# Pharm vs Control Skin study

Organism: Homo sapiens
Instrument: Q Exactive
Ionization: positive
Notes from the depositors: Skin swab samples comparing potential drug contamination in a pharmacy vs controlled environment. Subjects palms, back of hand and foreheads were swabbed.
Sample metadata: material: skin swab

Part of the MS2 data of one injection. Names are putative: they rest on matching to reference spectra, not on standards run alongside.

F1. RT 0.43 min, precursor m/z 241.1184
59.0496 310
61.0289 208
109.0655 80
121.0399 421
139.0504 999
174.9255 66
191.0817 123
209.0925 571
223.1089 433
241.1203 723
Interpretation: Likely formula C11H16N2O4 ([M+H]+, ion C11H17N2O4+). Class: Pyridines and derivatives. Estimated probability 0.97.
Peaks:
241.1203: precursor
223.1089: C11H15N2O3+
209.0925: C10H13N2O3+
191.0817: C10H11N2O2+
139.0504: C6H7N2O2+
121.0399: C6H5N2O+
109.0655: C7H9O+
61.0289: C2H5O2+
59.0496: C3H7O+

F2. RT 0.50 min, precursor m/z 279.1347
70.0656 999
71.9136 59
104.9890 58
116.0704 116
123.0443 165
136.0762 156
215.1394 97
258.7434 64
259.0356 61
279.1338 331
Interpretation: Likely formula C14H18N2O4 ([M+H]+, ion C14H19N2O4+). Estimated probability 0.94.
Peaks:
279.1338: precursor
136.0762: C8H10NO+
123.0443: C7H7O2+
116.0704: C5H10NO2+
70.0656: C4H8N+
Chance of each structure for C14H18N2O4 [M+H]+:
prolyltyrosine, O=C(O)C(Cc1ccc(O)cc1)NC(=O)C1CCCN1: 0.46
none of these: 0.54

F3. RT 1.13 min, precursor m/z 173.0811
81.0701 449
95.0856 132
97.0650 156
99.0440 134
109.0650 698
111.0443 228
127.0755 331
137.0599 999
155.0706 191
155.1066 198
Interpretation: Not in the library, but it fragments like Terrein (CC=CC1=CC(=O)C(O)C1O) offset by +18.0106 = +H2O. Ion formula C8H13O4+. The formula is firmer than the structure.
Peaks:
155.0706: C8H11O3+
137.0599: C8H9O2+
127.0755: C7H11O2+
111.0443: C6H7O2+
109.0650: C7H9O+
97.0650: C6H9O+
81.0701: C6H9+

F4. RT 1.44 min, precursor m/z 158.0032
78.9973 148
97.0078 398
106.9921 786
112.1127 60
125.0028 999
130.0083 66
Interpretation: No annotation.

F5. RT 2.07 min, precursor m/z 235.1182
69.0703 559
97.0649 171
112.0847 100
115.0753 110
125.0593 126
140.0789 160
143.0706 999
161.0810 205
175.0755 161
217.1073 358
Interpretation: Likely formula C10H18O6 ([M+H]+, ion C10H19O6+). Estimated probability 1.00.
Peaks:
217.1073: C10H17O5+
161.0810: C7H13O4+
143.0706: C7H11O3+
125.0593: C7H9O2+
115.0753: C6H11O2+
97.0649: C6H9O+
69.0703: C5H9+
Chance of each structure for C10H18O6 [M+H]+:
7-(2,3-dihydroxypropoxy)-7-oxoheptanoic acid, O=C(O)CCCCCC(=O)OCC(O)CO (in silico): 0.12
O=C(O)CCCCCC(=O)OC(CO)CO (in silico): 0.05
CC(CC(C)C(=O)OC(CO)CO)C(=O)O: 0.03
none of these: 0.80

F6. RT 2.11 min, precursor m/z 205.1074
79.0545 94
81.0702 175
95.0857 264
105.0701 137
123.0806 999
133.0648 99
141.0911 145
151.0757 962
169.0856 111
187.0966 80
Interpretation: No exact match. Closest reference: Hydroxysebacic acid, O=C(O)CCCCCCC(O)CC(=O)O ([M+H]+ 219.1227), shifted by -14.0157 (-CH2). So [M+H]+ of C9H16O5. Probably one CH2 fewer (demethylated form or lower homolog); the site is not known. The link is tentative.
Peaks:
187.0966: C9H15O4+
169.0856: C9H13O3+
151.0757: C9H11O2+
141.0911: C8H13O2+
133.0648: C9H9O+
123.0806: C8H11O+
105.0701: C8H9+
95.0857: C7H11+
81.0702: C6H9+
79.0545: C6H7+

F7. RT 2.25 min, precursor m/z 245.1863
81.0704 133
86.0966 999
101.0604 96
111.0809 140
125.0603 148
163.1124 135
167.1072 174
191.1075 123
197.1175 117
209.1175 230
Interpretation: Likely formula C12H24N2O3 ([M+H]+, ion C12H25N2O3+). Class: Carboxylic acids and derivatives. Estimated probability 0.97.
Peaks:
167.1072: C10H15O2+
163.1124: C11H15O+
125.0603: C7H9O2+
111.0809: C7H11O+
101.0604: C5H9O2+
86.0966: C5H12N+
81.0704: C6H9+
Chance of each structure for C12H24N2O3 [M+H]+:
Leucylleucine, CC(C)CC(N)C(=O)NC(CC(C)C)C(=O)O: 0.08
H-Leu-Ile-OH, CCC(C)C(NC(=O)C(N)CC(C)C)C(=O)O: 0.04
Isoleucylisoleucine, CCC(C)C(N)C(=O)NC(C(=O)O)C(C)CC: 0.03
none of these: 0.85

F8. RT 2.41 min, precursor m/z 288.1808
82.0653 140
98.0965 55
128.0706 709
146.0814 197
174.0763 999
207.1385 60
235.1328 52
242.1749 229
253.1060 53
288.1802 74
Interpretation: Likely formula C14H25NO5 ([M+H]+, ion C14H26NO5+). Class: Carboxylic acids and derivatives. Estimated probability 0.98.
Peaks:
288.1802: precursor
242.1749: C13H24NO3+
235.1328: C14H19O3+
207.1385: C13H19O2+
174.0763: C7H12NO4+
146.0814: C6H12NO3+
128.0706: C6H10NO2+
98.0965: C6H12N+
82.0653: C5H8N+

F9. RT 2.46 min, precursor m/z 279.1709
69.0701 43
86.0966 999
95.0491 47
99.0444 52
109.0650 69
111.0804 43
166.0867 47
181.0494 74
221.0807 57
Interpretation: Likely formula C15H22N2O3 ([M+H]+, ion C15H23N2O3+). Class: Carboxylic acids and derivatives. Estimated probability 0.95.
Peaks:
166.0867: C9H12NO2+
111.0804: C7H11O+
109.0650: C7H9O+
99.0444: C5H7O2+
95.0491: C6H7O+
86.0966: C5H12N+
69.0701: C5H9+
Chance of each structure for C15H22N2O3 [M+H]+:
H-Ile-Phe, CCC(C)C(N)C(=O)NC(Cc1ccccc1)C(=O)O: 0.17
H-Leu-Phe-OH, CC(C)CC(N)C(=O)NC(Cc1ccccc1)C(=O)O: 0.06
none of these: 0.77

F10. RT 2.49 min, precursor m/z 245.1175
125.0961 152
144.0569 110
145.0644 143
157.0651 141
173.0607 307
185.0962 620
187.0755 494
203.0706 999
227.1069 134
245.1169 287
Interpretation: Ion formula C15H17O3+; adduct and structure open. Estimated probability 0.99.
Peaks:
245.1169: precursor
227.1069: C15H15O2+
203.0706: C12H11O3+
187.0755: C12H11O2+
185.0962: C13H13O+
173.0607: C11H9O2+
157.0651: C11H9O+
145.0644: C10H9O+
144.0569: C10H8O+•
125.0961: C8H13O+

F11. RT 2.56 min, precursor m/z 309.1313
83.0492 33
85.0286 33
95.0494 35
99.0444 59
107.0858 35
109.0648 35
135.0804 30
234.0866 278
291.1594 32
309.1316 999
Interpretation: Likely formula C14H22O6 ([M+Na]+, ion C14H22NaO6+). Class: Benzene and substituted derivatives. Estimated probability 0.93.
Peaks:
309.1316: precursor
234.0866: C11H15NaO4+•
135.0804: C9H11O+
109.0648: C7H9O+
107.0858: C8H11+
99.0444: C5H7O2+
95.0494: C6H7O+
85.0286: C4H5O2+
83.0492: C5H7O+
Chance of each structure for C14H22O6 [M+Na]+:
COc1cc(CCCO)cc(OC)c1OC(CO)CO: 0.52
none of these: 0.48

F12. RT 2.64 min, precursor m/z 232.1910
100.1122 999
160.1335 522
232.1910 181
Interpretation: Likely formula C12H25NO3 ([M+H]+, ion C12H26NO3+). Class: Carboxylic acids and derivatives. Estimated probability 0.99.
Peaks:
232.1910: precursor
160.1335: C8H18NO2+
100.1122: C6H14N+

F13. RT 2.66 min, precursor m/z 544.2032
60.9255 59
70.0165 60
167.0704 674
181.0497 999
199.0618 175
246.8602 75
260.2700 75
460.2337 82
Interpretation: Likely formula C24H30O13 ([M+NH4]+, ion C24H34NO13+). Class: Tannins. Estimated probability 0.96.
Peaks:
181.0497: C9H9O4+
167.0704: C9H11O3+
Chance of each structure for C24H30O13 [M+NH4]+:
COc1cc(C(=O)OCC2OC(Oc3c(OC)cc(CO)cc3OC)C(O)C(O)C2O)cc(OC)c1O (in silico): 0.18
COc1cc(COC2OC(COC(=O)c3cc(OC)c(O)c(OC)c3)C(O)C(O)C2O)cc(OC)c1O (in silico): 0.03
none of these: 0.79

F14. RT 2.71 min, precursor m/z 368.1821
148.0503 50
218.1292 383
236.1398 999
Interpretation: Likely formula C17H25N3O6 ([M+H]+, ion C17H26N3O6+). Class: Pyrimidine nucleosides. Estimated probability 0.97.
Peaks:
236.1398: C12H18N3O2+
218.1292: C12H16N3O+
148.0503: C7H6N3O+
Chance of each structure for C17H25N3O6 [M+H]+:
CCCCCC(O)c1cnc2ccn(C3OC(CO)C(O)C3O)c(=O)n12 (in silico): 0.15
none of these: 0.85

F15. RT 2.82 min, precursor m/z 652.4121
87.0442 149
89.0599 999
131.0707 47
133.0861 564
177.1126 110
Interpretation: Level 3: C28H58O15 | [M+NH4]+ | HO-PEG14-OH or isomer | OCCOCCOCCOCCOCCOCCOCCOCCOCCOCCOCCOCCOCCOCCO.
Peaks:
177.1126: C8H17O4+
133.0861: C6H13O3+
131.0707: C6H11O3+
89.0599: C4H9O2+
87.0442: C4H7O2+

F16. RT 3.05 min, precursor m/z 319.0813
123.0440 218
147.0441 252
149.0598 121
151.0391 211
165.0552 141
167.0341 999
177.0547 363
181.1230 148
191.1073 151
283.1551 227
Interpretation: Likely formula C16H14O7 ([M+H]+, ion C16H15O7+). Estimated probability 0.98.
Peaks:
177.0547: C10H9O3+
167.0341: C8H7O4+
165.0552: C9H9O3+
151.0391: C8H7O3+
149.0598: C9H9O2+
147.0441: C9H7O2+
123.0440: C7H7O2+
Chance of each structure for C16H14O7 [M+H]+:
O=Cc1c(O)cc(O)c2c1OC(c1ccc(O)c(O)c1)C(O)C2: 0.08
O=Cc1c(O)cc2c(c1O)CC(O)C(c1ccc(O)c(O)c1)O2: 0.03
none of these: 0.89

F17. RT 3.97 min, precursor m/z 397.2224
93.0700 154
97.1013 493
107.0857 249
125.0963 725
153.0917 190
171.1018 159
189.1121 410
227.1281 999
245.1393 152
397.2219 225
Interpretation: Ion formula C21H33O7+; adduct and structure open. This ion alone may not settle the call. Estimated probability 0.91.
Peaks:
397.2219: precursor
245.1393: C12H21O5+
227.1281: C12H19O4+
189.1121: C9H17O4+
171.1018: C9H15O3+
153.0917: C9H13O2+
125.0963: C8H13O+
107.0857: C8H11+
97.1013: C7H13+
93.0700: C7H9+

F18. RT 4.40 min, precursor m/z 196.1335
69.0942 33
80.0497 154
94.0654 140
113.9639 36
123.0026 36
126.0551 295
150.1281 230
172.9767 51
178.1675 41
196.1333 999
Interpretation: Ion formula C11H18NO2+; adduct and structure open. Estimated probability 0.99.
Peaks:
196.1333: precursor
150.1281: C10H16N+
126.0551: C6H8NO2+
94.0654: C6H8N+
80.0497: C5H6N+

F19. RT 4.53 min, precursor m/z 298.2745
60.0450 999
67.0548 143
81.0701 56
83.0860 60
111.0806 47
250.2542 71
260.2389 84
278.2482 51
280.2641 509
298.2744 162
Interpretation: Ion formula C18H36NO2+; adduct and structure open. Estimated probability 1.00.
Peaks:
298.2744: precursor
280.2641: C18H34NO+
250.2542: C17H32N+
111.0806: C7H11O+
83.0860: C6H11+
81.0701: C6H9+
67.0548: C5H7+
60.0450: C2H6NO+

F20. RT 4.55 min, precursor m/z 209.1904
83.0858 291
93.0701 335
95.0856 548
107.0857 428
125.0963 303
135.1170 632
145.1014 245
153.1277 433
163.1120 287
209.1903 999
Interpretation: Ion formula C14H25O+; adduct and structure open. Estimated probability 1.00.
Peaks:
209.1903: precursor
153.1277: C10H17O+
135.1170: C10H15+
125.0963: C8H13O+
107.0857: C8H11+
95.0856: C7H11+
93.0701: C7H9+
83.0858: C6H11+

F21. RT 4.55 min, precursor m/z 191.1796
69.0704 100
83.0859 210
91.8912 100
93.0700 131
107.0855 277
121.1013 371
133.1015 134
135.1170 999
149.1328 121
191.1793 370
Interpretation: Ion formula C14H23+; adduct and structure open. Estimated probability 1.00.
Peaks:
191.1793: precursor
149.1328: C11H17+
135.1170: C10H15+
133.1015: C10H13+
121.1013: C9H13+
107.0855: C8H11+
93.0700: C7H9+
83.0859: C6H11+
69.0704: C5H9+

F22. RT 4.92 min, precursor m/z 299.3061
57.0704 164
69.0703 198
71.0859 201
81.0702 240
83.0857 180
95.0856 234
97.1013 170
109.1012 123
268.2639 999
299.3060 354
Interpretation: Likely formula C18H38N2O ([M+H]+, ion C18H39N2O+). Estimated probability 0.98.
Peaks:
299.3060: precursor
268.2639: C17H34NO+
109.1012: C8H13+
97.1013: C7H13+
95.0856: C7H11+
83.0857: C6H11+
81.0702: C6H9+
71.0859: C5H11+
69.0703: C5H9+
57.0704: C4H9+
Chance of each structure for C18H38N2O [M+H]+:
N-[3-(methylamino)propyl]tetradecanamide, CCCCCCCCCCCCCC(=O)NCCCNC: 0.32
none of these: 0.68

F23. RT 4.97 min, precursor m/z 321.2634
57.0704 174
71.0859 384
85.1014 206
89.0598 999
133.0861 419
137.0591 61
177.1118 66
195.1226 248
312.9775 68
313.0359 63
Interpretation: Likely formula C17H36O5 ([M+H]+, ion C17H37O5+). Class: Organooxygen compounds. Estimated probability 0.97.
Peaks:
195.1226: C8H19O5+
85.1014: C6H13+
71.0859: C5H11+
57.0704: C4H9+
Chance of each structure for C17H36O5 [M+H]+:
2-[2-[2-(2-nonoxyethoxy)ethoxy]ethoxy]ethanol, CCCCCCCCCOCCOCCOCCOCCO: 0.30
2-[2-[2-[2-(7-methyloctoxy)ethoxy]ethoxy]ethoxy]ethanol, CC(C)CCCCCCOCCOCCOCCOCCO: 0.04
none of these: 0.66

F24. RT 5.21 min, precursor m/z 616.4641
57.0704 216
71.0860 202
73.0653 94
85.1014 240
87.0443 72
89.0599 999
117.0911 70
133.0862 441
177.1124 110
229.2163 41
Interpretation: Level 3: related to the [M+NH4]+ ion of Polidocanol, CCCCCCCCCCCCOCCOCCOCCOCCOCCOCCOCCOCCOCCO, with +O (+15.9949 Da). That gives C30H62O11 ([M+NH4]+). Reads as an extra oxygen (hydroxylated or oxidized form). The scaffold is a hypothesis.
Peaks:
229.2163: C14H29O2+
177.1124: C8H17O4+
133.0862: C6H13O3+
117.0911: C6H13O2+
89.0599: C4H9O2+
87.0443: C4H7O2+
85.1014: C6H13+
73.0653: C4H9O+
71.0860: C5H11+
57.0704: C4H9+

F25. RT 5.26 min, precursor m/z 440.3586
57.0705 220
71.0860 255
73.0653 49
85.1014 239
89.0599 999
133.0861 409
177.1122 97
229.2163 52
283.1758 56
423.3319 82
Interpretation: Likely formula C22H46O7 ([M+NH4]+, ion C22H50NO7+). Estimated probability 0.97.
Peaks:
423.3319: C22H47O7+
283.1758: C12H27O7+
229.2163: C14H29O2+
177.1122: C8H17O4+
133.0861: C6H13O3+
89.0599: C4H9O2+
85.1014: C6H13+
73.0653: C4H9O+
71.0860: C5H11+
57.0705: C4H9+
Chance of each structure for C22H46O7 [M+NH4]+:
CCCCCCCCCCOCCOCCOCCOCCOCCOCCO: 0.44
CC(C)CCCCCCCOCCOCCOCCOCCOCCOCCO: 0.07
none of these: 0.49

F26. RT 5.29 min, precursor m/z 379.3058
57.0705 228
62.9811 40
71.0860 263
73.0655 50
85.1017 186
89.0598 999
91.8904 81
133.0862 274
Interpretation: Ion formula C20H43O6+; adduct and structure open. Class: Organooxygen compounds. Estimated probability 1.00.
Peaks:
133.0862: C6H13O3+
89.0598: C4H9O2+
85.1017: C6H13+
73.0655: C4H9O+
71.0860: C5H11+
57.0705: C4H9+

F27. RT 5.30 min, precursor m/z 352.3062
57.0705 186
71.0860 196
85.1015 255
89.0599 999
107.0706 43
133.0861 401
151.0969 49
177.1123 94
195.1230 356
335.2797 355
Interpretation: Likely formula C18H38O5 ([M+NH4]+, ion C18H42NO5+). Estimated probability 0.97.
Peaks:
335.2797: C18H39O5+
195.1230: C8H19O5+
151.0969: C6H15O4+
107.0706: C4H11O3+
85.1015: C6H13+
71.0860: C5H11+
57.0705: C4H9+
Chance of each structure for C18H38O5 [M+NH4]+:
2-[2-[2-(2-decoxyethoxy)ethoxy]ethoxy]ethanol, CCCCCCCCCCOCCOCCOCCOCCO: 0.37
2-[2-[2-[2-(8-methylnonoxy)ethoxy]ethoxy]ethoxy]ethanol, CC(C)CCCCCCCOCCOCCOCCOCCO: 0.05
none of these: 0.58

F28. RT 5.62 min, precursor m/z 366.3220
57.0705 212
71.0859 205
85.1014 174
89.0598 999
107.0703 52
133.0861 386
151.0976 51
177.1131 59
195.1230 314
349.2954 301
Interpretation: Likely formula C19H40O5 ([M+NH4]+, ion C19H44NO5+). Class: Organooxygen compounds. Estimated probability 1.00.
Peaks:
349.2954: C19H41O5+
195.1230: C8H19O5+
151.0976: C6H15O4+
107.0703: C4H11O3+
85.1014: C6H13+
71.0859: C5H11+
57.0705: C4H9+
Chance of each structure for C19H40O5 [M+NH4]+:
2-[2-[2-(2-undecoxyethoxy)ethoxy]ethoxy]ethanol, CCCCCCCCCCCOCCOCCOCCOCCO: 0.50
2-[2-[2-[2-(9-methyldecoxy)ethoxy]ethoxy]ethoxy]ethanol, CC(C)CCCCCCCCOCCOCCOCCOCCO: 0.04
none of these: 0.46

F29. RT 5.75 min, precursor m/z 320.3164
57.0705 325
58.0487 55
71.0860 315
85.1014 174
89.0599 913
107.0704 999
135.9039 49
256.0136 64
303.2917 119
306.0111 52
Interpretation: Likely formula C18H38O3 ([M+NH4]+, ion C18H42NO3+). Estimated probability 0.94.
Peaks:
107.0704: C4H11O3+
85.1014: C6H13+
71.0860: C5H11+
57.0705: C4H9+
Chance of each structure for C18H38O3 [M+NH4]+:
2-(2-tetradecoxyethoxy)ethanol, CCCCCCCCCCCCCCOCCOCCO: 0.50
none of these: 0.50

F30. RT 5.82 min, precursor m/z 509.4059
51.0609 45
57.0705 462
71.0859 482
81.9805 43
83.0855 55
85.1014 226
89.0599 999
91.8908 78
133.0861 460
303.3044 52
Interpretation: Likely formula C27H56O8 ([M+H]+, ion C27H57O8+). Estimated probability 0.97.
Peaks:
85.1014: C6H13+
83.0855: C6H11+
71.0859: C5H11+
57.0705: C4H9+
Chance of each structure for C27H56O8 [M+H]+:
CCCCCCCCCCCCCOCCOCCOCCOCCOCCOCCOCCO: 0.30
CC(C)CCCCCCCCCCOCCOCCOCCOCCOCCOCCOCCO: 0.10
none of these: 0.60
